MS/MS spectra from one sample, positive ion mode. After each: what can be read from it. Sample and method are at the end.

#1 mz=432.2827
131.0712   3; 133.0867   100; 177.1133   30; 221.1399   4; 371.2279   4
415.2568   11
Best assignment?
C18H38O10, seen as [M+NH4]+; assigned to Nonaethylene glycol, OCCOCCOCCOCCOCCOCCOCCOCCOCCO. (p = 0.92). RT = 137 s.
Peak formulas, by exact mass: 415.2568 C18H39O10+ (NH3 lost); 177.1133 C8H17O4+; 133.0867 C6H13O3+
Ranked candidates for C18H38O10 [M+NH4]+: Nonaethylene glycol, OCCOCCOCCOCCOCCOCCOCCOCCOCCO: 0.92; something else: 0.08

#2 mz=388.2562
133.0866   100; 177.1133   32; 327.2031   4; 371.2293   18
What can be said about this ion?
C16H34O9, seen as [M+NH4]+; assigned to Octaethylene glycol, OCCOCCOCCOCCOCCOCCOCCOCCO. (p = 0.91). RT = 138 s.
Peak formulas, by exact mass: 371.2293 C16H35O9+ (NH3 lost); 327.2031 C14H31O8+ (C2H7NO lost); 177.1133 C8H17O4+; 133.0866 C6H13O3+
Ranked candidates for C16H34O9 [M+NH4]+: Octaethylene glycol, OCCOCCOCCOCCOCCOCCOCCOCCO: 0.91; something else: 0.09

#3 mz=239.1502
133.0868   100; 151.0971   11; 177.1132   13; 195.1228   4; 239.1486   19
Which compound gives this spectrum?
C10H22O6, seen as [M+H]+; assigned to pentaethylene glycol, OCCOCCOCCOCCOCCO. (p = 0.93). RT = 142 s.
Peak formulas, by exact mass: 239.1486 precursor; 177.1132 C8H17O4+ (C2H6O2 lost); 151.0971 C6H15O4+ (C4H8O2 lost); 133.0868 C6H13O3+
Ranked candidates for C10H22O6 [M+H]+: pentaethylene glycol, OCCOCCOCCOCCOCCO: 0.93; something else: 0.07

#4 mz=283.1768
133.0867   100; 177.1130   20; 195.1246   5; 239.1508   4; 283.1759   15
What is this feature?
C12H26O7, seen as [M+H]+; assigned to Hexaethylene glycol, OCCOCCOCCOCCOCCOCCO. Likely class: Organooxygen compounds. (p = 0.96). RT = 144 s.
Peak formulas, by exact mass: 283.1759 precursor; 239.1508 C10H23O6+ (C2H4O lost); 195.1246 C8H19O5+ (C4H8O2 lost); 177.1130 C8H17O4+; 133.0867 C6H13O3+
Ranked candidates for C12H26O7 [M+H]+: Hexaethylene glycol, OCCOCCOCCOCCOCCOCCO: 0.96; something else: 0.04

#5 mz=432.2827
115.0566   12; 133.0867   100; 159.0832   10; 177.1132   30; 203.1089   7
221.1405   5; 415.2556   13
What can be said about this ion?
C18H38O10, seen as [M+NH4]+; assigned to Nonaethylene glycol, OCCOCCOCCOCCOCCOCCOCCOCCOCCO. Likely class: Organooxygen compounds. (p = 0.90). RT = 157 s.
Peak formulas, by exact mass: 415.2556 C18H39O10+ (NH3 lost); 221.1405 C10H21O5+; 177.1132 C8H17O4+; 133.0867 C6H13O3+
Ranked candidates for C18H38O10 [M+NH4]+: Nonaethylene glycol, OCCOCCOCCOCCOCCOCCOCCOCCOCCO: 0.90; something else: 0.10

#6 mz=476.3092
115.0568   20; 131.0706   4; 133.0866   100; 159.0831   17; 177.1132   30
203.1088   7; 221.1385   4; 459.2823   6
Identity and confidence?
C20H42O11, seen as [M+NH4]+; assigned to decaethylene glycol, OCCOCCOCCOCCOCCOCCOCCOCCOCCOCCO. (p = 0.91). RT = 157 s.
Peak formulas, by exact mass: 459.2823 C20H43O11+ (NH3 lost); 203.1088 C13H15O2+; 177.1132 C8H17O4+; 133.0866 C6H13O3+; 131.0706 C6H11O3+
Ranked candidates for C20H42O11 [M+NH4]+: decaethylene glycol, OCCOCCOCCOCCOCCOCCOCCOCCOCCOCCO: 0.91; something else: 0.09

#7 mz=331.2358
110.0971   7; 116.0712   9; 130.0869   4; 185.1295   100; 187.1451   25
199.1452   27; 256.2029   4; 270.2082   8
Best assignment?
Ion C15H31N4O4+; neutral C15H30N4O4, RDBE 3; structure open. RT = 160 s.
Peak formulas, by exact mass: 256.2029 C13H26N3O2+ (C2H5NO2 lost); 199.1452 C10H19N2O2+; 187.1451 C9H19N2O2+; 185.1295 C9H17N2O2+; 116.0712 C5H10NO2+; 110.0971 C7H12N+

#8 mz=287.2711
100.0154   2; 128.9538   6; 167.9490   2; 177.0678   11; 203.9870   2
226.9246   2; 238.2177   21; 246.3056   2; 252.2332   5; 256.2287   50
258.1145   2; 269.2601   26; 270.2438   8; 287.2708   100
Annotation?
Ion C16H35N2O2+, likely [M+H]+ of C16H34N2O2; structure open. (p = 0.97). RT = 192 s.
Peak formulas, by exact mass: 287.2708 precursor; 270.2438 C16H32NO2+ (NH3 lost); 269.2601 C16H33N2O+ (H2O lost); 256.2287 C15H30NO2+ (CH5N lost); 252.2332 C16H30NO+ (H2O + NH3 lost); 238.2177 C15H28NO+ (CH7NO lost)

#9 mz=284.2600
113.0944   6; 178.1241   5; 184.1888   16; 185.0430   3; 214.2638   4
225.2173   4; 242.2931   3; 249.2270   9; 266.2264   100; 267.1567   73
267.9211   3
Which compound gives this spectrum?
Ion formula C17H34NO2+; adduct and structure open. (p = 0.93). RT = 196 s

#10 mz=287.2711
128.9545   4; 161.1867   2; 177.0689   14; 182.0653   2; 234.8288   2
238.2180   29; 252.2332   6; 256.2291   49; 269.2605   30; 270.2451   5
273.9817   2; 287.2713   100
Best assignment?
Ion C16H35N2O2+, likely [M+H]+ of C16H34N2O2; structure open. (p = 0.97). RT = 203 s.
Peak formulas, by exact mass: 287.2713 precursor; 270.2451 C16H32NO2+ (NH3 lost); 269.2605 C16H33N2O+ (H2O lost); 256.2291 C15H30NO2+ (CH5N lost); 252.2332 C16H30NO+ (H2O + NH3 lost); 238.2180 C15H28NO+ (CH7NO lost)

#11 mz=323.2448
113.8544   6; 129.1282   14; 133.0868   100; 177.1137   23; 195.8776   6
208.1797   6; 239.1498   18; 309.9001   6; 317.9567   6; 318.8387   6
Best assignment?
Ion C16H35O6+, likely [M+H]+ of C16H34O6; structure open. (p = 0.95). RT = 219 s.
Peak formulas, by exact mass: 239.1498 C10H23O6+ (C6H12 lost); 177.1137 C8H17O4+; 133.0868 C6H13O3+; 129.1282 C8H17O+
Ranked candidates for C16H34O6 [M+H]+: 2-[2-[2-[2-(2-hexoxyethoxy)ethoxy]ethoxy]ethoxy]ethanol, CCCCCCOCCOCCOCCOCCOCCO: 0.30; CCC(C)CCOCCOCCOCCOCCOCCO: 0.20; CC(C)CCCOCCOCCOCCOCCOCCO: 0.06; something else: 0.44

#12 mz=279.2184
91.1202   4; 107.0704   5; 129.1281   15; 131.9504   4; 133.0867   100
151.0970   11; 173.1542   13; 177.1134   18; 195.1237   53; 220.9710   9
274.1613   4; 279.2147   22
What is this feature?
Ion C14H31O5+, likely [M+H]+ of C14H30O5; structure open. (p = 0.97). RT = 226 s.
Peak formulas, by exact mass: 195.1237 C8H19O5+ (C6H12 lost); 177.1134 C8H17O4+; 173.1542 C10H21O2+; 151.0970 C6H15O4+; 133.0867 C6H13O3+; 129.1281 C8H17O+; 107.0704 C4H11O3+
Ranked candidates for C14H30O5 [M+H]+: 2-[2-[2-(2-hexoxyethoxy)ethoxy]ethoxy]ethanol, CCCCCCOCCOCCOCCOCCO (in silico): 0.13; 2-[2-[2-[2-(3-methylpentoxy)ethoxy]ethoxy]ethoxy]ethanol, CCC(C)CCOCCOCCOCCOCCO: 0.06; 2-[2-[2-[2-(4-methylpentoxy)ethoxy]ethoxy]ethoxy]ethanol, CC(C)CCCOCCOCCOCCOCCO: 0.03; something else: 0.78

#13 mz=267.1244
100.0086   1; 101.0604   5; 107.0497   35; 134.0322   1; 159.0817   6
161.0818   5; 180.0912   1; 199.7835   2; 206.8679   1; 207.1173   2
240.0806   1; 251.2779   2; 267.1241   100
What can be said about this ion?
Ion formula C14H19O5+; adduct and structure open. (p = 0.99). RT = 260 s.
Peak formulas, by exact mass: 267.1241 precursor; 161.0818 C7H13O4+; 159.0817 C11H11O+; 107.0497 C7H7O+; 101.0604 C5H9O2+

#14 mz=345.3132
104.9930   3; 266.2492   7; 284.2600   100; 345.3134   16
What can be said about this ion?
Ion formula probably C19H41N2O3+. (p = 0.54). RT = 264 s.
Peak formulas, by exact mass: 345.3134 precursor; 284.2600 C17H34NO2+ (C2H7NO lost); 266.2492 C17H32NO+ (C2H9NO2 lost)
Ranked candidates for C19H40N2O3 [M+H]+: C[N+](C)([O-])CCCNC(=O)CCCCCCCCCCCCCO (in silico): 0.13; something else: 0.87

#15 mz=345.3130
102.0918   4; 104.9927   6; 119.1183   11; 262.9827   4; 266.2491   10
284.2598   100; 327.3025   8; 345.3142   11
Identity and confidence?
Ion formula probably C19H41N2O3+. (p = 0.54). RT = 283 s.
Peak formulas, by exact mass: 345.3142 precursor; 327.3025 C19H39N2O2+ (H2O lost); 284.2598 C17H34NO2+ (C2H7NO lost); 266.2491 C17H32NO+ (C2H9NO2 lost); 119.1183 C5H15N2O+
Ranked candidates for C19H40N2O3 [M+H]+: C[N+](C)([O-])CCCNC(=O)CCCCCCCCCCCCCO (in silico): 0.13; something else: 0.87

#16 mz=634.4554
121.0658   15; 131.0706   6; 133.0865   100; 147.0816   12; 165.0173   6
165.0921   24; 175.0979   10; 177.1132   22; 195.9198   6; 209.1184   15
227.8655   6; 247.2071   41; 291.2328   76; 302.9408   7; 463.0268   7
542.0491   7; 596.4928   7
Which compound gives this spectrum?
Nonoxynol-9, CCCCCCCCCc1ccc(OCCOCCOCCOCCOCCOCCOCCOCCOCCO)cc1 or a close isomer (C33H60O10, [M+NH4]+). Likely class: Phenol ethers. (p = 0.98). RT = 328 s.
Peak formulas, by exact mass: 291.2328 C19H31O2+; 247.2071 C17H27O+; 209.1184 C12H17O3+; 177.1132 C8H17O4+; 175.0979 C8H15O4+; 165.0921 C10H13O2+; 147.0816 C10H11O+; 133.0865 C6H13O3+; 131.0706 C6H11O3+; 121.0658 C8H9O+
Ranked candidates for C33H60O10 [M+NH4]+: Nonoxynol-9, CCCCCCCCCc1ccc(OCCOCCOCCOCCOCCOCCOCCOCCOCCO)cc1: 0.37; CCC(C)CC(C)(CC)c1ccc(OCCOCCOCCOCCOCCOCCOCCOCCOCCO)cc1: 0.06; CCC(C)CCC(CC)c1ccc(OCCOCCOCCOCCOCCOCCOCCOCCOCCO)cc1: 0.05; CCCCCCC(C)(C)c1ccc(OCCOCCOCCOCCOCCOCCOCCOCCOCCO)cc1: 0.04; something else: 0.48

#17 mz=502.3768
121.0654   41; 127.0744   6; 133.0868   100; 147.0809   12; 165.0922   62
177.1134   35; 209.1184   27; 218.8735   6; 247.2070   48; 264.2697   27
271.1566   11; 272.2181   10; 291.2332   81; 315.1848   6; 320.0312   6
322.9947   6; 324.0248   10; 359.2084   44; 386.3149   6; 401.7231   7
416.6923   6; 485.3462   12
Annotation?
Ion formula C27H52NO7+; adduct and structure open. (p = 1.00). RT = 343 s.
Peak formulas, by exact mass: 359.2084 C18H31O7+; 271.1566 C14H23O5+; 264.2697 C18H34N+; 247.2070 C17H27O+; 209.1184 C12H17O3+; 165.0922 C10H13O2+; 147.0809 C10H11O+; 121.0654 C8H9O+

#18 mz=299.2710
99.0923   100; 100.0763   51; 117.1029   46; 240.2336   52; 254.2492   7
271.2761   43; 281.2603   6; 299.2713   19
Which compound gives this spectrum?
Ion C17H35N2O2+, likely [M+H]+ of C17H34N2O2; structure open. (p = 0.94). RT = 347 s.
Peak formulas, by exact mass: 299.2713 precursor; 281.2603 C17H33N2O+ (H2O lost); 271.2761 C16H35N2O+ (CO lost); 254.2492 C16H32NO+ (CH3NO lost); 240.2336 C15H30NO+ (C2H5NO lost); 117.1029 C5H13N2O+; 100.0763 C5H10NO+; 99.0923 C5H11N2+
Ranked candidates for C17H34N2O2 [M+H]+: CCCCCCCCCCCC(=O)NCCCN(C)C=O (in silico): 0.08; CCCCCCCCCCCC(=O)NCCCCNC=O (in silico): 0.03; something else: 0.89

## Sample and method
Organism: Homo sapiens
Mass spectrometer: LTQ Orbitrap Velos
Preparation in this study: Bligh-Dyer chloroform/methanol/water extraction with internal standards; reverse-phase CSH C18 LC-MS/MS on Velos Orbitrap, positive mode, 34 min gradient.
Treatment: viral protein NSP1 plasmid
Time: 48 h
Strain: HEK293T
Material: cells
Study: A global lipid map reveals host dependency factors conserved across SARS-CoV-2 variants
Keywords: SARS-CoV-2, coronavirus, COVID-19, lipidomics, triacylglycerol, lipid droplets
